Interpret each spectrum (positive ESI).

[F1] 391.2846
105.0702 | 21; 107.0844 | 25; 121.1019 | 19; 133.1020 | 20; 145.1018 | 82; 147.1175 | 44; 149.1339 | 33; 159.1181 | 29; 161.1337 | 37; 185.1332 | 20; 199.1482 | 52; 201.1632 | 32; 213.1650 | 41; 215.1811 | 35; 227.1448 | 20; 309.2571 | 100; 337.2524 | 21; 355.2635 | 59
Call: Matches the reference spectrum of 12-Ketolithocholic acid. Formula C24H38O4, ion [M+H]+, structure CC(CCC(=O)O)C1CCC2C3CCC4CC(O)CCC4(C)C3CC(=O)C12C. Regioisomers cannot be ruled out by MS2. Compound class: Lipids and lipid-like molecules > Steroids and steroid derivatives. RT 3.1 min.
Assigned peaks: 105.0702 C8H9+ | 107.0844 C8H11+ | 121.1019 C9H13+ | 133.1020 C10H13+ | 145.1018 C11H13+ | 147.1175 C11H15+ | 149.1339 C11H17+ | 159.1181 C12H15+ | 161.1337 C12H17+ | 185.1332 C14H17+ | 199.1482 C15H19+ | 201.1632 C15H21+ | 213.1650 C16H21+ | 215.1811 C16H23+ | 309.2571 C23H33+ | 337.2524 C24H33O+ | 355.2635 C24H35O2+

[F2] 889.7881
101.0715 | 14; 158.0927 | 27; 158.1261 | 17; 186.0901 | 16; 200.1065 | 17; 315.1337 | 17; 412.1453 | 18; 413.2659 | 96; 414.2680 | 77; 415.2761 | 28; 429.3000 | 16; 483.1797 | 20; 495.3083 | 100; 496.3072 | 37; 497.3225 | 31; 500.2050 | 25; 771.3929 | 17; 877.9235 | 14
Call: Unknown. RT 2.8 min.

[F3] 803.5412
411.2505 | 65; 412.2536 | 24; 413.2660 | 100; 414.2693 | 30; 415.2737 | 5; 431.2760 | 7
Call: Composition C48H76NaO8+; not identified further. RT 3.0 min.
Assigned peaks: 411.2505 C24H36NaO4+ | 413.2660 C24H38NaO4+

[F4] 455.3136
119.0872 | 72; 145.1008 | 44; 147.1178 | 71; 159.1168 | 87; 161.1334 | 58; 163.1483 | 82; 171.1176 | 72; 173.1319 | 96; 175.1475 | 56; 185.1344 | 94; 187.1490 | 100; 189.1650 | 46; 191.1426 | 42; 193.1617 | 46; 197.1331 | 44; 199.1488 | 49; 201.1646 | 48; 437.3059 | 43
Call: Composition C29H43O4+; not identified further. RT 2.8 min.
Assigned peaks: 119.0872 C9H11+ | 145.1008 C11H13+ | 147.1178 C11H15+ | 159.1168 C12H15+ | 161.1334 C12H17+ | 163.1483 C12H19+ | 171.1176 C13H15+ | 173.1319 C13H17+ | 175.1475 C13H19+ | 185.1344 C14H17+ | 187.1490 C14H19+ | 189.1650 C14H21+ | 191.1426 C13H19O+ | 197.1331 C15H17+ | 199.1488 C15H19+ | 201.1646 C15H21+ | 437.3059 C29H41O3+

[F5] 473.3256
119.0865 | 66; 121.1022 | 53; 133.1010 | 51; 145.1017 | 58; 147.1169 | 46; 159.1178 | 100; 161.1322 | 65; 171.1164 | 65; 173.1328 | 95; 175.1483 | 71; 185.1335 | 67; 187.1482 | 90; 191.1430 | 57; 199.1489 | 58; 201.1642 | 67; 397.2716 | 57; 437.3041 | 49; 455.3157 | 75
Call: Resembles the [M+H]+ spectrum of Dumortierigenin (CC1(C)CC(O)C23CC(OC2=O)C2(C)C(=CCC4C5(C)CCC(O)C(C)(C)C5CCC42C)C3C1, m/z 471.3469); the precursor differs by +O -CH2. So [M+H]+ of C29H44O5. Treat the relationship as a lead only. RT 2.6 min.
Assigned peaks: 119.0865 C9H11+ | 121.1022 C9H13+ | 133.1010 C10H13+ | 145.1017 C11H13+ | 147.1169 C11H15+ | 159.1178 C12H15+ | 161.1322 C12H17+ | 171.1164 C13H15+ | 173.1328 C13H17+ | 175.1483 C13H19+ | 185.1335 C14H17+ | 187.1482 C14H19+ | 191.1430 C13H19O+ | 199.1489 C15H19+ | 201.1642 C15H21+ | 437.3041 C29H41O3+

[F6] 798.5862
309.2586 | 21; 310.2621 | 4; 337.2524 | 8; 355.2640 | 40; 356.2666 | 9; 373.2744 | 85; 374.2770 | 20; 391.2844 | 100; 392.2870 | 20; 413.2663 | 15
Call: Composition C48H80NO8+; not identified further. Another ion of the same compound would help confirm this. RT 2.9 min.
Assigned peaks: 309.2586 C23H33+ | 337.2524 C24H33O+ | 355.2640 C24H35O2+ | 373.2744 C24H37O3+ | 391.2844 C24H39O4+ | 413.2663 C26H37O4+

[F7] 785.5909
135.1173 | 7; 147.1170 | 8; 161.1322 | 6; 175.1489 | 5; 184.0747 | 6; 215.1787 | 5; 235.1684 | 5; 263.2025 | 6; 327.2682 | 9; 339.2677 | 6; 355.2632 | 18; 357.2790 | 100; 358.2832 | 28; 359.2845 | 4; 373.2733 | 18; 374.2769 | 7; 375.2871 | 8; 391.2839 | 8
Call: Composition C48H81O8+; not identified further. Class: Steroids and steroid derivatives. RT 2.8 min.
Assigned peaks: 135.1173 C10H15+ | 147.1170 C11H15+ | 161.1322 C12H17+ | 175.1489 C13H19+ | 215.1787 C16H23+ | 235.1684 C15H23O2+ | 263.2025 C17H27O2+ | 327.2682 C23H35O+ | 339.2677 C24H35O+ | 355.2632 C24H35O2+ | 357.2790 C24H37O2+ | 373.2733 C24H37O3+ | 391.2839 C24H39O4+
Chance of each structure for C24H40O4 [2M+H]+: Deoxycholic acid, CC(CCC(=O)O)C1CCC2C3CCC4CC(O)CCC4(C)C3CC(O)C12C, p=0.30 | ChenoDeoxyCholic acid, CC(CCC(=O)O)C1CCC2C3C(O)CC4CC(O)CCC4(C)C3CCC12C, p=0.13 | Hyodeoxycholic acid, CC(CCC(=O)O)C1CCC2C3CC(O)C4CC(O)CCC4(C)C3CCC12C, p=0.05 | CC(CCC(=O)O)C1CCC2C3CCC4CC(O)CCC4(C)C3C(O)CC12C, p=0.04 | 1beta,3alpha-Dihydroxy-5beta-cholan-24-oic Acid, CC(CCC(=O)O)C1CCC2C3CCC4CC(O)CC(O)C4(C)C3CCC12C, p=0.03 | other, p=0.45

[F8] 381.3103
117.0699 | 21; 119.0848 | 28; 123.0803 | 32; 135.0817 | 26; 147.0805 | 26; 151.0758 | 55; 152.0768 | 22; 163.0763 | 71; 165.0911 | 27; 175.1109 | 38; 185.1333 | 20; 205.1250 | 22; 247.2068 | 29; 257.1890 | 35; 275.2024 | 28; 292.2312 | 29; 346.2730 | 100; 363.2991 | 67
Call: Ion formula probably C22H41N2O3+. RT 2.6 min.
Assigned peaks: 117.0699 C9H9+ | 119.0848 C9H11+ | 123.0803 C8H11O+ | 135.0817 C9H11O+ | 147.0805 C10H11O+ | 151.0758 C9H11O2+ | 163.0763 C10H11O2+ | 165.0911 C10H13O2+ | 175.1109 C12H15O+ | 185.1333 C14H17+ | 247.2068 C17H27O+ | 257.1890 C13H25N2O3+ | 346.2730 C22H36NO2+ | 363.2991 C22H39N2O2+

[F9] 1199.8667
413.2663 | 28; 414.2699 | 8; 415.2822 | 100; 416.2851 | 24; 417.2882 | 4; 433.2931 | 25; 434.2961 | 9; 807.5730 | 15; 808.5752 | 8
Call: Not annotated. RT 3.2 min.

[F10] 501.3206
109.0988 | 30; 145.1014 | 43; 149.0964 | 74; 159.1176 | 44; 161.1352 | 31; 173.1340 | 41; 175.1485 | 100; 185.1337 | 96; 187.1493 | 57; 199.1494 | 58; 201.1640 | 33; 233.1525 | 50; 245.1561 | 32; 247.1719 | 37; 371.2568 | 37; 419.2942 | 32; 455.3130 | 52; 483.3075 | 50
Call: Composition C30H45O6+; not identified further. RT 2.9 min.
Assigned peaks: 145.1014 C11H13+ | 149.0964 C10H13O+ | 159.1176 C12H15+ | 173.1340 C13H17+ | 175.1485 C13H19+ | 185.1337 C14H17+ | 187.1493 C14H19+ | 199.1494 C15H19+ | 201.1640 C15H21+ | 233.1525 C15H21O2+ | 245.1561 C16H21O2+ | 247.1719 C16H23O2+ | 371.2568 C24H35O3+ | 419.2942 C29H39O2+ | 455.3130 C29H43O4+

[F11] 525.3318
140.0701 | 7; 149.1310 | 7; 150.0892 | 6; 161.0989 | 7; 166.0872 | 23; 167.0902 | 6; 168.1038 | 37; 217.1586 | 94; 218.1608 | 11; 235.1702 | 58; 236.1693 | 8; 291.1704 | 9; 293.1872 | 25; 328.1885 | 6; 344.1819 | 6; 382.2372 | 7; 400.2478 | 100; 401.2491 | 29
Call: No annotation. RT 3.1 min.

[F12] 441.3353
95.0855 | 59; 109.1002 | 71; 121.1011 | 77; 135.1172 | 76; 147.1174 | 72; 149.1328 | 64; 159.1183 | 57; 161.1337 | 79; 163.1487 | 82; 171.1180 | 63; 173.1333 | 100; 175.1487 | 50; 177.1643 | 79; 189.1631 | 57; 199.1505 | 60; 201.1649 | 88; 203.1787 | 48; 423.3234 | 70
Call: Composition C29H45O3+; not identified further. RT 3.3 min.
Assigned peaks: 95.0855 C7H11+ | 109.1002 C8H13+ | 121.1011 C9H13+ | 135.1172 C10H15+ | 147.1174 C11H15+ | 149.1328 C11H17+ | 159.1183 C12H15+ | 161.1337 C12H17+ | 163.1487 C12H19+ | 171.1180 C13H15+ | 173.1333 C13H17+ | 175.1487 C13H19+ | 177.1643 C13H21+ | 189.1631 C14H21+ | 199.1505 C15H19+ | 201.1649 C15H21+ | 203.1787 C15H23+ | 423.3234 C29H43O2+

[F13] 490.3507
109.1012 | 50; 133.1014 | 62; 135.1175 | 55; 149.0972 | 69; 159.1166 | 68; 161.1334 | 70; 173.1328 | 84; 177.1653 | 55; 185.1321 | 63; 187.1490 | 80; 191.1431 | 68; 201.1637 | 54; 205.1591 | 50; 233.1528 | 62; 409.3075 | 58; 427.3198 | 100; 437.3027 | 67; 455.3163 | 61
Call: Likely formula C29H44O5 ([M+NH4]+, ion C29H48NO5+). RT 2.8 min.
Assigned peaks: 109.1012 C8H13+ | 133.1014 C10H13+ | 135.1175 C10H15+ | 149.0972 C10H13O+ | 159.1166 C12H15+ | 161.1334 C12H17+ | 173.1328 C13H17+ | 177.1653 C13H21+ | 185.1321 C14H17+ | 187.1490 C14H19+ | 191.1431 C13H19O+ | 201.1637 C15H21+ | 205.1591 C14H21O+ | 233.1528 C15H21O2+ | 427.3198 C28H43O3+ | 437.3027 C29H41O3+ | 455.3163 C29H43O4+

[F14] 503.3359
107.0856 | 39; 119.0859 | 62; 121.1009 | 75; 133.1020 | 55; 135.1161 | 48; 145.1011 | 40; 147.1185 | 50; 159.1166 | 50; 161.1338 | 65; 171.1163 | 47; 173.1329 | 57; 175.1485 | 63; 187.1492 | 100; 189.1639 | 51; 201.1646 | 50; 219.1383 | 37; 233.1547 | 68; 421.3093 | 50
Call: Likely formula C30H46O6 ([M+H]+, ion C30H47O6+). RT 2.7 min.
Assigned peaks: 107.0856 C8H11+ | 119.0859 C9H11+ | 121.1009 C9H13+ | 133.1020 C10H13+ | 135.1161 C10H15+ | 145.1011 C11H13+ | 147.1185 C11H15+ | 159.1166 C12H15+ | 161.1338 C12H17+ | 171.1163 C13H15+ | 173.1329 C13H17+ | 175.1485 C13H19+ | 187.1492 C14H19+ | 189.1639 C14H21+ | 201.1646 C15H21+ | 219.1383 C14H19O2+ | 233.1547 C15H21O2+ | 421.3093 C29H41O2+

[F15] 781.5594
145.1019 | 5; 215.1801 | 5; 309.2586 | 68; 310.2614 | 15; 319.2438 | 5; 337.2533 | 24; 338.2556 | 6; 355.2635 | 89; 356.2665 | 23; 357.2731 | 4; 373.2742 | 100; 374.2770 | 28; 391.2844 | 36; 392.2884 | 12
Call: Composition C48H77O8+; not identified further. Class: Steroids and steroid derivatives. RT 2.9 min.
Assigned peaks: 145.1019 C11H13+ | 215.1801 C16H23+ | 309.2586 C23H33+ | 319.2438 C24H31+ | 337.2533 C24H33O+ | 355.2635 C24H35O2+ | 373.2742 C24H37O3+ | 391.2844 C24H39O4+

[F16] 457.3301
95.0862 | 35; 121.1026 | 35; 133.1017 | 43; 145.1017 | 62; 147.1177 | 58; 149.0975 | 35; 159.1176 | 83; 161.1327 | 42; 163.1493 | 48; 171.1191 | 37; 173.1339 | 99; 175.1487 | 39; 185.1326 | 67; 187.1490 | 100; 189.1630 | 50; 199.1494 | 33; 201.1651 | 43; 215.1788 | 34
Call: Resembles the [M+H-H2O]+ spectrum of Arjungenin (CC1(C)CCC2(C(=O)O)CCC3(C)C(=CCC4C5(C)CC(O)C(O)C(C)(CO)C5CCC43C)C2C1O, m/z 487.3418); the precursor differs by -CH2O. Ion formula C29H45O4+. The scaffold is a hypothesis. RT 2.6 min.
Assigned peaks: 95.0862 C7H11+ | 121.1026 C9H13+ | 133.1017 C10H13+ | 145.1017 C11H13+ | 147.1177 C11H15+ | 159.1176 C12H15+ | 161.1327 C12H17+ | 163.1493 C12H19+ | 173.1339 C13H17+ | 175.1487 C13H19+ | 185.1326 C14H17+ | 187.1490 C14H19+ | 189.1630 C14H21+ | 199.1494 C15H19+ | 201.1651 C15H21+

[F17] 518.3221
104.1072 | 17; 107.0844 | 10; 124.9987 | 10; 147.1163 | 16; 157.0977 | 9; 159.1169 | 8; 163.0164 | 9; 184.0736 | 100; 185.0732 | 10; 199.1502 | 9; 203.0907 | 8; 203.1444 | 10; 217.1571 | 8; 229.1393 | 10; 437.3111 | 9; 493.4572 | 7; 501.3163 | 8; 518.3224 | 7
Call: Level 3: LPC 18:3 | C26H48NO7P | [M+H]+. RT 3.1 min.
Assigned peaks: 104.1072 C5H14NO+ | 107.0844 C8H11+ | 147.1163 C11H15+ | 159.1169 C12H15+ | 163.0164 C5H8O4P+ | 184.0736 C5H15NO4P+ | 199.1502 C15H19+ | 203.1444 C14H19O+ | 518.3224 C26H49NO7P+ precursor

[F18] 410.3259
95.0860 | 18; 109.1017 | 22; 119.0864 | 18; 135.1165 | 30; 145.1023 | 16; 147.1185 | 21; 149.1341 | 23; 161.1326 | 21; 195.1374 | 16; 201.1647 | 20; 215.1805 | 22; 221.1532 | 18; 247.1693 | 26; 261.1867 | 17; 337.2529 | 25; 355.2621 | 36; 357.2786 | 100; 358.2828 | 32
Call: Composition C24H44NO4+; not identified further. Class: Steroids and steroid derivatives. RT 3.3 min.
Assigned peaks: 95.0860 C7H11+ | 109.1017 C8H13+ | 119.0864 C9H11+ | 135.1165 C10H15+ | 145.1023 C11H13+ | 147.1185 C11H15+ | 149.1341 C11H17+ | 161.1326 C12H17+ | 195.1374 C12H19O2+ | 201.1647 C15H21+ | 215.1805 C16H23+ | 221.1532 C14H21O2+ | 357.2786 C24H37O2+
Chance of each structure for C24H40O4 [M+NH4]+: Hyodeoxycholic acid, CC(CCC(=O)O)C1CCC2C3CC(O)C4CC(O)CCC4(C)C3CCC12C, p=0.11 | Deoxycholic acid, CC(CCC(=O)O)C1CCC2C3CCC4CC(O)CCC4(C)C3CC(O)C12C, p=0.04 | ChenoDeoxyCholic acid, CC(CCC(=O)O)C1CCC2C3C(O)CC4CC(O)CCC4(C)C3CCC12C, p=0.03 | other, p=0.82

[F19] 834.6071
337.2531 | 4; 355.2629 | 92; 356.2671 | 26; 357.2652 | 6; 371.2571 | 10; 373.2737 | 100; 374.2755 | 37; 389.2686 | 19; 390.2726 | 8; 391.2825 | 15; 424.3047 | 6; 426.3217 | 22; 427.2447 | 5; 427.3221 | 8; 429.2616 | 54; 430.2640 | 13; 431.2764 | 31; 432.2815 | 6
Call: Ion formula probably C48H84NO10+. Class: Steroids and steroid derivatives. RT 2.6 min.
Assigned peaks: 337.2531 C24H33O+ | 355.2629 C24H35O2+ | 371.2571 C24H35O3+ | 373.2737 C24H37O3+ | 389.2686 C24H37O4+ | 391.2825 C24H39O4+ | 426.3217 C24H44NO5+ | 427.2447 C33H31+ | 431.2764 C33H35+

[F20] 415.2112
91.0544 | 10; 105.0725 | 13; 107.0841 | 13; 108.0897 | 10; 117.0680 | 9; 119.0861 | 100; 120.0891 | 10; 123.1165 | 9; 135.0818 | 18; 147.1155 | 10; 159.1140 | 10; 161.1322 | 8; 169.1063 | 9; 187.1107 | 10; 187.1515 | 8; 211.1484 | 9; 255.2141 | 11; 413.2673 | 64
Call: Composition C24H31O6+; not identified further. RT 3.1 min.
Assigned peaks: 91.0544 C7H7+ | 119.0861 C9H11+ | 123.1165 C9H15+ | 135.0818 C9H11O+ | 161.1322 C12H17+ | 187.1107 C13H15O+ | 211.1484 C16H19+

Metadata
Organism: Mus musculus
MS platform: impact
Material: feces
Genotype: ApoE knockout
Dataset: ApoE-Knockout Mice Hypoxia Antibiotics
